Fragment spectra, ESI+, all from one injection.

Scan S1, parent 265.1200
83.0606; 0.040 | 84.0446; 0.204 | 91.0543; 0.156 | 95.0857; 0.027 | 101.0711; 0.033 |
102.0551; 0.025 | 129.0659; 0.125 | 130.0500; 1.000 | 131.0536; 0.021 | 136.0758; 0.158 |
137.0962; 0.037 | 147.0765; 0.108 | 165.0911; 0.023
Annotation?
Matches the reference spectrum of Phenylacetylglutamine. Formula C13H16N2O4, ion [M+H]+, structure NC(=O)CCC(NC(=O)Cc1ccccc1)C(=O)O. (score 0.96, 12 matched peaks). RT 133 s.
Fragment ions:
147.0765: C5H11N2O3+ (piece *NC(CCC(N)=O)C(=O)O)
136.0758: C8H10NO+ (piece *NC(=O)Cc1ccccc1)
130.0500: C5H8NO3+ (piece *C(CCC(N)=O)C(=O)O)
129.0659: C5H9N2O2+ loss of C8H8O2
102.0551: C4H8NO2+ loss of C9H9NO2
101.0711: C4H9N2O+ loss of C9H8O3
91.0543: C7H7+ benzyl/tropylium
84.0446: C4H6NO+ loss of C9H11NO3
83.0606: C4H7N2+ loss of C9H10O4

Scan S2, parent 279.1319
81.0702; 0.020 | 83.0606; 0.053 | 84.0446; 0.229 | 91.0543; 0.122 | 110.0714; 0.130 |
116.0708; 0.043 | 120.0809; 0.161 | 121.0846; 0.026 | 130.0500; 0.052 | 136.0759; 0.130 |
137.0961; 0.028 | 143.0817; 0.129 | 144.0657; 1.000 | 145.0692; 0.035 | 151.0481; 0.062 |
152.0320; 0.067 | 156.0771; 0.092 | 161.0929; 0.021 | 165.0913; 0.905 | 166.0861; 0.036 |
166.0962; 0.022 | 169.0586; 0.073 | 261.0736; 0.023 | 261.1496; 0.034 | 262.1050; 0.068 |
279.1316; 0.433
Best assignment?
Likely formula C12H20N2O4 ([M+Na]+, ion C12H20N2NaO4+). RT 134 s.
Fragment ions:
279.1316: precursor
262.1050: C12H17NNaO4+ loss of NH3
169.0586: C5H10N2NaO3+ loss of C7H10O
165.0913: C10H13O2+ loss of C2H7N2NaO2
152.0320: C5H7NNaO3+ loss of C7H13NO
151.0481: C5H8N2NaO2+ loss of C7H12O2
144.0657: C6H10NO3+ loss of C6H10NNaO
143.0817: C6H11N2O2+ loss of C6H9NaO2
136.0759: C8H10NO+ loss of C4H10NNaO3
130.0500: C5H8NO3+ loss of C7H12NNaO
120.0809: C8H10N+ loss of C4H10NNaO4
116.0708: C5H10NO2+ loss of C7H10NNaO2
91.0543: C7H7+ loss of C5H13N2NaO4
84.0446: C4H6NO+ loss of C8H14NNaO3
83.0606: C4H7N2+ loss of C8H13NaO4

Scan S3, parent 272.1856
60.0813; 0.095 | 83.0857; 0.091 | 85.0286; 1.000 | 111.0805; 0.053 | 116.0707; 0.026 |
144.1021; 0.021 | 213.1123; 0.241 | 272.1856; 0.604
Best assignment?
CAR 7:1, C14H25NO4, [M+H]+; acylcarnitine by its class-specific fragments. RT 140 s.
Fragment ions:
272.1856: precursor
213.1123: C11H17O4+ loss of C3H9N
111.0805: C7H11O+ loss of C7H15NO3
85.0286: C4H5O2+ loss of C10H21NO2
83.0857: C6H11+ loss of C8H15NO4
60.0813: C3H10N+

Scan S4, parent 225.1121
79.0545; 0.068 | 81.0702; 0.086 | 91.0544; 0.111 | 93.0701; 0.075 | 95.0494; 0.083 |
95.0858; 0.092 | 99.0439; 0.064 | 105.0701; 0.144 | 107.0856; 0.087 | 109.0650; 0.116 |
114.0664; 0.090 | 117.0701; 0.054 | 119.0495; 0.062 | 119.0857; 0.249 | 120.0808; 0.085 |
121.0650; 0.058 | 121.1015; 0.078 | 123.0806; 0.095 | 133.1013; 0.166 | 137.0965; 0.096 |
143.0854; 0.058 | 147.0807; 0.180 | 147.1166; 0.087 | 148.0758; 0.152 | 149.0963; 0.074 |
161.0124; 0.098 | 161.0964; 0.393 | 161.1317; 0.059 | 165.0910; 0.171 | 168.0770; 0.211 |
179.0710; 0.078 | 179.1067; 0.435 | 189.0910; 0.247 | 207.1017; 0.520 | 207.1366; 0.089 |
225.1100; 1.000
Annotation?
Unknown. RT 140 s.

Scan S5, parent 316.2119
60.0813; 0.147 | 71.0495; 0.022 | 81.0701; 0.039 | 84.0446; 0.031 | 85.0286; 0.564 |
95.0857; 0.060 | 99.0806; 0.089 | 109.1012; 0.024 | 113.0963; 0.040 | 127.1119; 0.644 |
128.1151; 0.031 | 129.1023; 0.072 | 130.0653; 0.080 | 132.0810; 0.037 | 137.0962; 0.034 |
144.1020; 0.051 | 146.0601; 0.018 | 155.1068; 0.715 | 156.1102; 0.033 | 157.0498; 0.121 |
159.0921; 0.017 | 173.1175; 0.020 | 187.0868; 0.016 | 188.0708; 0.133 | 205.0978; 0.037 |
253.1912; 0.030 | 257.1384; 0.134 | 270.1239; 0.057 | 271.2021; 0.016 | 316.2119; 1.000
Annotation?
Fragments are those of a acylcarnitine. Mass fits CAR 9:1;O, C16H29NO5, as [M+H]+. RT 143 s.
Fragment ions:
316.2119: precursor
257.1384: C13H21O5+ loss of C3H9N
157.0498: C7H9O4+ loss of C9H21NO
155.1068: C9H15O2+ loss of C7H15NO3
144.1020: C7H14NO2+ loss of C9H16O3
137.0962: C9H13O+ loss of C7H17NO4
132.0810: C9H10N+ loss of C7H20O5
130.0653: C9H8N+ loss of C7H22O5
127.1119: C8H15O+ loss of C8H15NO4
113.0963: C7H13O+
99.0806: C6H11O+
95.0857: C7H11+
85.0286: C4H5O2+
84.0446: C4H6NO+
81.0701: C6H9+
60.0813: C3H10N+

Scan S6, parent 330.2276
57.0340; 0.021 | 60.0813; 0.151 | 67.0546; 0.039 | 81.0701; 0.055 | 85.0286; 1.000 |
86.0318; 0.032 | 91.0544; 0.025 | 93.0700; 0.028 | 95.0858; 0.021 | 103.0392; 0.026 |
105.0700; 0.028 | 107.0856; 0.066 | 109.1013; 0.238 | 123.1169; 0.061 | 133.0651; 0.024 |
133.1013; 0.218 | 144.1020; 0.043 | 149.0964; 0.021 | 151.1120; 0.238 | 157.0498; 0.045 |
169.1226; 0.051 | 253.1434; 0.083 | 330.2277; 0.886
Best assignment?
Fragments are those of a acylcarnitine. Mass fits CAR 10:1;O, C17H31NO5, as [M+H]+. Only the carbons, unsaturation and extra oxygens of the chain are known. RT 144 s.
Fragment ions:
330.2277: precursor
253.1434: C14H21O4+ loss of C3H11NO
169.1226: C10H17O2+ loss of C7H15NO3
157.0498: C7H9O4+ loss of C10H23NO
151.1120: C10H15O+ loss of C7H17NO4
144.1020: C7H14NO2+ loss of C10H18O3
133.1013: C10H13+ loss of C7H19NO5
123.1169: C9H15+
109.1013: C8H13+
107.0856: C8H11+
85.0286: C4H5O2+
81.0701: C6H9+
60.0813: C3H10N+

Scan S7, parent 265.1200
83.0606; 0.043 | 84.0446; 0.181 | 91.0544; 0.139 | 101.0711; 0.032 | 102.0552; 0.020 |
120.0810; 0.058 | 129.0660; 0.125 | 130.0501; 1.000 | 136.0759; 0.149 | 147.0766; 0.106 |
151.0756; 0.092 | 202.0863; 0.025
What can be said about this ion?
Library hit: Phenylacetylglutamine; C13H16N2O4; [M+H]+; NC(=O)CCC(NC(=O)Cc1ccccc1)C(=O)O. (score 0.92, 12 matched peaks). RT 144 s.
Fragment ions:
147.0766: C5H11N2O3+ (piece *NC(CCC(N)=O)C(=O)O)
136.0759: C8H10NO+ (piece *NC(=O)Cc1ccccc1)
130.0501: C5H8NO3+ (piece *C(CCC(N)=O)C(=O)O)
129.0660: C5H9N2O2+ loss of C8H8O2
102.0552: C4H8NO2+ loss of C9H9NO2
101.0711: C4H9N2O+ loss of C9H8O3
91.0544: C7H7+ benzyl/tropylium
84.0446: C4H6NO+ loss of C9H11NO3
83.0606: C4H7N2+ loss of C9H10O4

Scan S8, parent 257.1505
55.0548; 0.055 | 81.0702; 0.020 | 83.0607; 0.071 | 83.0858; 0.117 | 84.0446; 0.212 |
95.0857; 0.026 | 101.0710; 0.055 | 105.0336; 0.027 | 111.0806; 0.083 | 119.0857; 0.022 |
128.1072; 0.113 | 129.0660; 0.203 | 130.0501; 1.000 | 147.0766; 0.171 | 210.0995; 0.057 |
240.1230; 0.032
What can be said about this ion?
Likely formula C12H20N2O4 ([M+H]+, ion C12H21N2O4+). RT 146 s.
Fragment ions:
147.0766: C5H11N2O3+ loss of C7H10O
130.0501: C5H8NO3+ loss of C7H13NO
129.0660: C5H9N2O2+ loss of C7H12O2
128.1072: C7H14NO+ loss of C5H7NO3
111.0806: C7H11O+ loss of C5H10N2O3
101.0710: C4H9N2O+ loss of C8H12O3
84.0446: C4H6NO+ loss of C8H15NO3
83.0858: C6H11+ loss of C6H10N2O4
83.0607: C4H7N2+ loss of C8H14O4
55.0548: C4H7+
Candidates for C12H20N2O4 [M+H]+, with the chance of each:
0.17 N(2)-[(2E)-3-methylhex-2-enoyl]-glutamine, CCCC(C)=CC(=O)NC(CCC(N)=O)C(=O)O
0.06 5-amino-2-(hept-2-enoylamino)-5-oxopentanoic acid, CCCCC=CC(=O)NC(CCC(N)=O)C(=O)O (in silico)
0.77 none of these

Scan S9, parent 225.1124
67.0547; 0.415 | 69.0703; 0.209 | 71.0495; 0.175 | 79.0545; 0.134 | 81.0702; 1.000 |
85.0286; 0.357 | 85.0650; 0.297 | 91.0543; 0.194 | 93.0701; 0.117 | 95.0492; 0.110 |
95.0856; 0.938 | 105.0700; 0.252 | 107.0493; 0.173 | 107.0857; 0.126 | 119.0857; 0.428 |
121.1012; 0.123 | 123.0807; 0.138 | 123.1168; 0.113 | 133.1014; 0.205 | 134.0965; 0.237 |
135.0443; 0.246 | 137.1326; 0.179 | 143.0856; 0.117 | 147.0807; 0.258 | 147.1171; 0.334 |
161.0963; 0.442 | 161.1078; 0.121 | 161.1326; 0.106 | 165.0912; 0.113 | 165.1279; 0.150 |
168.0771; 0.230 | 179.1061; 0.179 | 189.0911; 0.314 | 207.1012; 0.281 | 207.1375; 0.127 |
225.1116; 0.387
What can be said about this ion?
The ion is C12H17O4+. RT 151 s.
Fragment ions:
225.1116: precursor
207.1012: C12H15O3+ loss of H2O
189.0911: C12H13O2+ loss of 2 H2O
179.1061: C11H15O2+ loss of CH2O2
165.0912: C10H13O2+ loss of C2H4O2
161.0963: C11H13O+ loss of CH2O2 + H2O
147.1171: C11H15+ loss of CH2O4
147.0807: C10H11O+ loss of C2H6O3
143.0856: C11H11+ loss of CH6O4
137.1326: C10H17+ loss of C2O4
135.0443: C8H7O2+ loss of C4H10O2
133.1014: C10H13+ loss of C2H4O4
123.1168: C9H15+ loss of C3H2O4
123.0807: C8H11O+ loss of C4H6O3
121.1012: C9H13+ loss of C3H4O4
119.0857: C9H11+ loss of C3H6O4
107.0857: C8H11+ loss of C4H6O4
107.0493: C7H7O+ loss of C5H10O3
105.0700: C8H9+ loss of C4H8O4
95.0856: C7H11+ loss of C5H6O4
95.0492: C6H7O+ loss of C6H10O3
93.0701: C7H9+ loss of C5H8O4
91.0543: C7H7+ loss of C5H10O4
85.0650: C5H9O+ loss of C7H8O3
85.0286: C4H5O2+ loss of C8H12O2
81.0702: C6H9+ loss of C6H8O4
79.0545: C6H7+ loss of C6H10O4
71.0495: C4H7O+ loss of C8H10O3
69.0703: C5H9+ loss of C7H8O4
67.0547: C5H7+ loss of C7H10O4

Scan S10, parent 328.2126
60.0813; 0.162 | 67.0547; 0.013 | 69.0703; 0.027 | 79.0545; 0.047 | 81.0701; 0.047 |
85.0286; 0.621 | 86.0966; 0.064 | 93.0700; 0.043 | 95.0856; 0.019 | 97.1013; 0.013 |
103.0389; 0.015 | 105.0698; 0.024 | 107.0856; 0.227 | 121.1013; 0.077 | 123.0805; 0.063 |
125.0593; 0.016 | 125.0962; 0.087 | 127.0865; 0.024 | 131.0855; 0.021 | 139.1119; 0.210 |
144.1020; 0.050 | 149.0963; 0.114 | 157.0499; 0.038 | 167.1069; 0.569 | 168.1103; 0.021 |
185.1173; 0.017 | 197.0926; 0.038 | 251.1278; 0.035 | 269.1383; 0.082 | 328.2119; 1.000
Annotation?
[M+H]+ of CAR 10:2;O, C17H29NO5 (rule-based lipid annotation). RT 154 s.
Fragment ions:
328.2119: precursor
269.1383: C14H21O5+ loss of C3H9N
251.1278: C14H19O4+ loss of C3H11NO
167.1069: C10H15O2+ loss of C7H15NO3
157.0499: C7H9O4+ loss of C10H21NO
149.0963: C10H13O+ loss of C7H17NO4
144.1020: C7H14NO2+ loss of C10H16O3
139.1119: C9H15O+ loss of C8H15NO4
125.0962: C8H13O+
123.0805: C8H11O+
121.1013: C9H13+
107.0856: C8H11+
93.0700: C7H9+
86.0966: C5H12N+
85.0286: C4H5O2+
81.0701: C6H9+
79.0545: C6H7+
69.0703: C5H9+
60.0813: C3H10N+

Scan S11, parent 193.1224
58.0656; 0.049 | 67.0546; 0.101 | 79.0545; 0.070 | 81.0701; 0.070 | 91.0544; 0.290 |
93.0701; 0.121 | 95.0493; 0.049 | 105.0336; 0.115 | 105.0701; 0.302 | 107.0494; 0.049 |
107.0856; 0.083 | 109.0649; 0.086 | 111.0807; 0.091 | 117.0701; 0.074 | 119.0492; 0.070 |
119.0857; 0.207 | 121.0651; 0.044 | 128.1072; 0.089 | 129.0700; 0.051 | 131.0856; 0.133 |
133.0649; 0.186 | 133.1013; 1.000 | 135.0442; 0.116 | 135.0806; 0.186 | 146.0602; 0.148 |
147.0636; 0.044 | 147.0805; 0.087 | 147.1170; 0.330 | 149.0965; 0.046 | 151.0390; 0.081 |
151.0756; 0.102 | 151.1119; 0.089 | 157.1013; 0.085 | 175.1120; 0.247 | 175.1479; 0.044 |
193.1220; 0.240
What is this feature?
The ion is C12H17O2+. RT 156 s.
Fragment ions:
193.1220: precursor
175.1120: C12H15O+ loss of H2O
157.1013: C12H13+ loss of 2 H2O
151.1119: C10H15O+ loss of C2H2O
151.0756: C9H11O2+ loss of C3H6
149.0965: C10H13O+ loss of C2H4O
147.1170: C11H15+ loss of CH2O2
147.0805: C10H11O+ loss of C2H6O
135.0806: C9H11O+ loss of C3H6O
135.0442: C8H7O2+ loss of C4H10
133.1013: C10H13+ loss of C2H4O2
133.0649: C9H9O+ loss of C3H8O
131.0856: C10H11+ loss of C2H6O2
129.0700: C10H9+ loss of C2H8O2
121.0651: C8H9O+ loss of C4H8O
119.0857: C9H11+ loss of C3H6O2
119.0492: C8H7O+ loss of C4H10O
117.0701: C9H9+ loss of C3H8O2
111.0807: C7H11O+ loss of C5H6O
109.0649: C7H9O+ loss of C5H8O
107.0856: C8H11+ loss of C4H6O2
107.0494: C7H7O+ loss of C5H10O
105.0701: C8H9+ loss of C4H8O2
105.0336: C7H5O+ loss of C5H12O
95.0493: C6H7O+ loss of C6H10O
93.0701: C7H9+ loss of C5H8O2
91.0544: C7H7+ loss of C5H10O2
81.0701: C6H9+ loss of C6H8O2
79.0545: C6H7+ loss of C6H10O2
67.0546: C5H7+ loss of C7H10O2

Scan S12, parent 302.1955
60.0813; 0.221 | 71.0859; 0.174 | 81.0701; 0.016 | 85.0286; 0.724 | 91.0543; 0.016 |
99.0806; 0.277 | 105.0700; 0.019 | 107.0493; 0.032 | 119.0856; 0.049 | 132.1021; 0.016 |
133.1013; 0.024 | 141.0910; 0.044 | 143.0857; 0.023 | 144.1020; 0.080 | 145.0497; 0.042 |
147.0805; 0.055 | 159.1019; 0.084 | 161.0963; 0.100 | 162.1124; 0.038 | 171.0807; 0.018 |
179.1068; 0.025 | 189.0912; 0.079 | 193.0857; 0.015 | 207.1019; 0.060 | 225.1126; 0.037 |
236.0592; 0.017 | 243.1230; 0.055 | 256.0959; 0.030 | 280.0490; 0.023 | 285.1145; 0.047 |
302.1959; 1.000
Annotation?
Level 3: CAR 8:1;O | C15H27NO5 | [M+H]+. The places of the oxygens and of any double bond are not determined. RT 157 s.
Fragment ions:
302.1959: precursor
243.1230: C12H19O5+ loss of C3H9N
225.1126: C12H17O4+ loss of C3H11NO
207.1019: C12H15O3+ loss of C3H13NO2
189.0912: C12H13O2+ loss of C3H15NO3
162.1124: C7H16NO3+ loss of C8H12O2
161.0963: C11H13O+ loss of C4H15NO4
159.1019: C8H15O3+ loss of C7H13NO2
147.0805: C10H11O+ loss of C5H17NO4
145.0497: C6H9O4+ loss of C9H19NO
144.1020: C7H14NO2+ loss of C8H14O3
141.0910: C8H13O2+ loss of C7H15NO3
119.0856: C9H11+ loss of C6H17NO5
107.0493: C7H7O+ loss of C8H21NO4
99.0806: C6H11O+
85.0286: C4H5O2+
71.0859: C5H11+
60.0813: C3H10N+

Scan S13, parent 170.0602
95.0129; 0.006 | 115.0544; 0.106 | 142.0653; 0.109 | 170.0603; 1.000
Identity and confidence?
The ion is C11H8NO+. RT 160 s.
Fragment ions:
170.0603: precursor
142.0653: C10H8N+ loss of CO
115.0544: C9H7+ loss of C2HNO
Candidates, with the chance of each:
0.26 3-amino-2-naphthoic acid, Nc1cc2ccccc2cc1C(=O)O as [M+H-H2O]+
0.03 O=C1Cc2cncc3cccc1c23 as [M+H]+
0.71 none of these

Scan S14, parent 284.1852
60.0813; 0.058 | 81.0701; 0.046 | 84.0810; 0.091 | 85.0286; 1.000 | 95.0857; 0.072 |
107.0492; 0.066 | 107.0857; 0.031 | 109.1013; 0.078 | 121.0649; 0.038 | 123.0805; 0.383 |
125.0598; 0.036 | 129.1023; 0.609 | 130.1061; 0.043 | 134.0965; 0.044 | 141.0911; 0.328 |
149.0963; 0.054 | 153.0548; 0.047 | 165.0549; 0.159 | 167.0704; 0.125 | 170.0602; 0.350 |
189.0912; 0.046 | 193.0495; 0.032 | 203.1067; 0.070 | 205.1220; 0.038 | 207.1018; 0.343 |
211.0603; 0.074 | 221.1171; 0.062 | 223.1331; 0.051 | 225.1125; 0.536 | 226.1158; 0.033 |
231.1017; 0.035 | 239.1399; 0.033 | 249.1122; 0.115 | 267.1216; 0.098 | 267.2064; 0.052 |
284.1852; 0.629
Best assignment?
Fragments are those of a acylcarnitine. Mass fits CAR 8:2, C15H25NO4, as [M+H]+. RT 161 s.
Fragment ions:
284.1852: precursor
225.1125: C12H17O4+ loss of C3H9N
223.1331: C13H19O3+ loss of C2H7NO
221.1171: C13H17O3+ loss of C2H9NO
207.1018: C12H15O3+ loss of C3H11NO
203.1067: C13H15O2+ loss of C2H11NO2
189.0912: C12H13O2+ loss of C3H13NO2
167.0704: C9H11O3+ loss of C6H15NO
153.0548: C8H9O3+ loss of C7H17NO
149.0963: C10H13O+ loss of C5H13NO3
141.0911: C8H13O2+ loss of C7H13NO2
134.0965: C9H12N+ loss of C6H14O4
123.0805: C8H11O+ loss of C7H15NO3
109.1013: C8H13+ loss of C7H13NO4
107.0492: C7H7O+ loss of C8H19NO3
95.0857: C7H11+ loss of C8H15NO4
85.0286: C4H5O2+ loss of C11H21NO2
84.0810: C5H10N+
81.0701: C6H9+
60.0813: C3H10N+

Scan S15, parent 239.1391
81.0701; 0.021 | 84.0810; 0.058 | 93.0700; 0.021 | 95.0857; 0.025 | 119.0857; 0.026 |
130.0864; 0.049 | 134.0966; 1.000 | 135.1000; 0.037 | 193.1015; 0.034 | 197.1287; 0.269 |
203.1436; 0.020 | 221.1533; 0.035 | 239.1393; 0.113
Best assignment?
Likely formula C12H18N2O3 ([M+H]+, ion C12H19N2O3+). RT 165 s.
Fragment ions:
239.1393: precursor
197.1287: C10H17N2O2+ loss of C2H2O
134.0966: C9H12N+ loss of C3H7NO3
130.0864: C6H12NO2+ loss of C6H7NO
84.0810: C5H10N+ loss of C7H9NO3
Candidates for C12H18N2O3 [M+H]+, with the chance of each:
0.20 CC(=O)NC(CCCCn1cccc1)C(=O)O (in silico)
0.80 none of these

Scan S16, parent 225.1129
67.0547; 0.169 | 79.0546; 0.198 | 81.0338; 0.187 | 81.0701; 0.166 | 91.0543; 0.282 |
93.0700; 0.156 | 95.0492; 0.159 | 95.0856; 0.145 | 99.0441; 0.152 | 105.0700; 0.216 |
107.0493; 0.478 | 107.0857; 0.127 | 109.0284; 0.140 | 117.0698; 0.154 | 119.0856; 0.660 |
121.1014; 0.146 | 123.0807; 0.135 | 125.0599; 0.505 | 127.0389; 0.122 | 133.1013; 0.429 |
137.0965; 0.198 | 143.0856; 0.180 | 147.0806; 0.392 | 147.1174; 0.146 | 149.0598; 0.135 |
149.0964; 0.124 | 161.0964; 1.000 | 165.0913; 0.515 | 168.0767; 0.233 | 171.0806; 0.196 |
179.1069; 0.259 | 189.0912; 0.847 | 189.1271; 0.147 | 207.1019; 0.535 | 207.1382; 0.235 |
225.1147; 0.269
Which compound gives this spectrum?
The ion is C12H17O4+. RT 166 s.
Fragment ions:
225.1147: precursor
207.1019: C12H15O3+ loss of H2O
189.0912: C12H13O2+ loss of 2 H2O
179.1069: C11H15O2+ loss of CH2O2
171.0806: C12H11O+ loss of 3 H2O
165.0913: C10H13O2+ loss of C2H4O2
161.0964: C11H13O+ loss of CH2O2 + H2O
149.0964: C10H13O+ loss of C2H4O3
149.0598: C9H9O2+ loss of C3H8O2
147.1174: C11H15+ loss of CH2O4
147.0806: C10H11O+ loss of C2H6O3
143.0856: C11H11+ loss of CH6O4
137.0965: C9H13O+ loss of C3H4O3
133.1013: C10H13+ loss of C2H4O4
127.0389: C6H7O3+ loss of C6H10O
125.0599: C7H9O2+ loss of C5H8O2
123.0807: C8H11O+ loss of C4H6O3
121.1014: C9H13+ loss of C3H4O4
119.0856: C9H11+ loss of C3H6O4
117.0698: C9H9+ loss of C3H8O4
109.0284: C6H5O2+ loss of C6H12O2
107.0857: C8H11+ loss of C4H6O4
107.0493: C7H7O+ loss of C5H10O3
105.0700: C8H9+ loss of C4H8O4
99.0441: C5H7O2+ loss of C7H10O2
95.0856: C7H11+ loss of C5H6O4
95.0492: C6H7O+ loss of C6H10O3
93.0700: C7H9+ loss of C5H8O4
91.0543: C7H7+ loss of C5H10O4
81.0701: C6H9+ loss of C6H8O4
81.0338: C5H5O+ loss of C7H12O3
79.0546: C6H7+ loss of C6H10O4
67.0547: C5H7+ loss of C7H10O4

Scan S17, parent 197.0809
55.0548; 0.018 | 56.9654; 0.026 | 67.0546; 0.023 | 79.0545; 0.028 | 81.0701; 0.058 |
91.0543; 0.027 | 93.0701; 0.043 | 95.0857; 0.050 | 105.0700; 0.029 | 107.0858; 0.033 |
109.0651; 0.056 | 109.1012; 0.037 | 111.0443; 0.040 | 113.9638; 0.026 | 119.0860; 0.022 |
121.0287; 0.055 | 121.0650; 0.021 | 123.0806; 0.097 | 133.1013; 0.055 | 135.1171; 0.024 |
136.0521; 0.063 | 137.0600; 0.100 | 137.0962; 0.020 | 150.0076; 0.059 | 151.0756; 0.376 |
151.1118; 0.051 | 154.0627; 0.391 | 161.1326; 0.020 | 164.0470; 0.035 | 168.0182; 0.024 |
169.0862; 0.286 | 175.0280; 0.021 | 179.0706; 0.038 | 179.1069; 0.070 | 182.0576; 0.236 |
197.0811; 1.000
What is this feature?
Likely formula C10H12O4 ([M+H]+, ion C10H13O4+). RT 168 s.
Fragment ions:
197.0811: precursor
182.0576: C9H10O4+•
179.0706: C10H11O3+ loss of H2O
169.0862: C9H13O3+ loss of CO
154.0627: C8H10O3+•
151.0756: C9H11O2+ loss of CH2O2
137.0600: C8H9O2+ loss of C2H4O2
136.0521: C8H8O2+•
123.0806: C8H11O+ loss of C2H2O3
121.0650: C8H9O+ loss of C2H4O3
121.0287: C7H5O2+ loss of C3H8O2
119.0860: C9H11+ loss of CH2O4
111.0443: C6H7O2+ loss of C4H6O2
109.1012: C8H13+ loss of C2O4
109.0651: C7H9O+ loss of C3H4O3
107.0858: C8H11+ loss of C2H2O4
105.0700: C8H9+ loss of C2H4O4
95.0857: C7H11+ loss of C3H2O4
93.0701: C7H9+ loss of C3H4O4
91.0543: C7H7+ loss of C3H6O4
81.0701: C6H9+ loss of C4H4O4
79.0545: C6H7+ loss of C4H6O4
67.0546: C5H7+ loss of C5H6O4
55.0548: C4H7+ loss of C6H6O4
Candidates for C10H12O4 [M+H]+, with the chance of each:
0.07 2,6-dimethoxy-3,5-dimethylcyclohexa-2,5-diene-1,4-dione, COC1=C(C)C(=O)C(C)=C(OC)C1=O
0.05 Aurantiogliocladin, COC1=C(OC)C(=O)C(C)=C(C)C1=O
0.04 4,5-dimethoxy-3,6-dimethylcyclohexa-3,5-diene-1,2-dione, COC1=C(C)C(=O)C(=O)C(C)=C1OC
0.84 none of these

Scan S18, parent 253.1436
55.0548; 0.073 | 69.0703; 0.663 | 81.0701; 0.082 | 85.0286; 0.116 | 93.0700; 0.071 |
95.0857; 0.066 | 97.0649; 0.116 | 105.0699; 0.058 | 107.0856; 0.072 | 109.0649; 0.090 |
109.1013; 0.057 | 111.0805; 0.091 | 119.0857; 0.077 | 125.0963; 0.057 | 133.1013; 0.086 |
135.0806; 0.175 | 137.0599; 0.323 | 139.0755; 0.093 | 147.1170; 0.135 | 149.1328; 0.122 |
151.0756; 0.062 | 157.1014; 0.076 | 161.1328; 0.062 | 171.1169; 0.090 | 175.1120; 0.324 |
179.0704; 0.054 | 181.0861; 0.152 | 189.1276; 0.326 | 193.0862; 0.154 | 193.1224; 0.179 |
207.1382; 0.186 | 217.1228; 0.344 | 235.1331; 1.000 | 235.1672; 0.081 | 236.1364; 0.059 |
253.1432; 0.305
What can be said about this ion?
The ion is C14H21O4+. RT 168 s.
Fragment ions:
253.1432: precursor
235.1331: C14H19O3+ loss of H2O
217.1228: C14H17O2+ loss of 2 H2O
207.1382: C13H19O2+ loss of CH2O2
193.1224: C12H17O2+ loss of C2H4O2
193.0862: C11H13O3+ loss of C3H8O
189.1276: C13H17O+ loss of CH2O2 + H2O
181.0861: C10H13O3+ loss of C4H8O
179.0704: C10H11O3+ loss of C4H10O
175.1120: C12H15O+ loss of C2H6O3
171.1169: C13H15+ loss of CH6O4
161.1328: C12H17+ loss of C2H4O4
157.1014: C12H13+ loss of C2H8O4
151.0756: C9H11O2+ loss of C5H10O2
149.1328: C11H17+ loss of C3H4O4
147.1170: C11H15+ loss of C3H6O4
139.0755: C8H11O2+ loss of C6H10O2
137.0599: C8H9O2+ loss of C6H12O2
135.0806: C9H11O+ loss of C5H10O3
133.1013: C10H13+ loss of C4H8O4
125.0963: C8H13O+ loss of C6H8O3
119.0857: C9H11+ loss of C5H10O4
111.0805: C7H11O+ loss of C7H10O3
109.1013: C8H13+ loss of C6H8O4
109.0649: C7H9O+ loss of C7H12O3
107.0856: C8H11+ loss of C6H10O4
105.0699: C8H9+ loss of C6H12O4
97.0649: C6H9O+ loss of C8H12O3
95.0857: C7H11+ loss of C7H10O4
93.0700: C7H9+ loss of C7H12O4
85.0286: C4H5O2+ loss of C10H16O2
81.0701: C6H9+ loss of C8H12O4
69.0703: C5H9+ loss of C9H12O4
55.0548: C4H7+ loss of C10H14O4

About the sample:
Organism or sample type: Homo sapiens
Instrument: Q Exactive
This injection: method: C18 positive ESI, Q Exactive; extract: methanol; clinical group: healthy; material: urine
Study: Amerindians UrbanizationGradient
Tags: feces, urine, skin, urban
MassIVE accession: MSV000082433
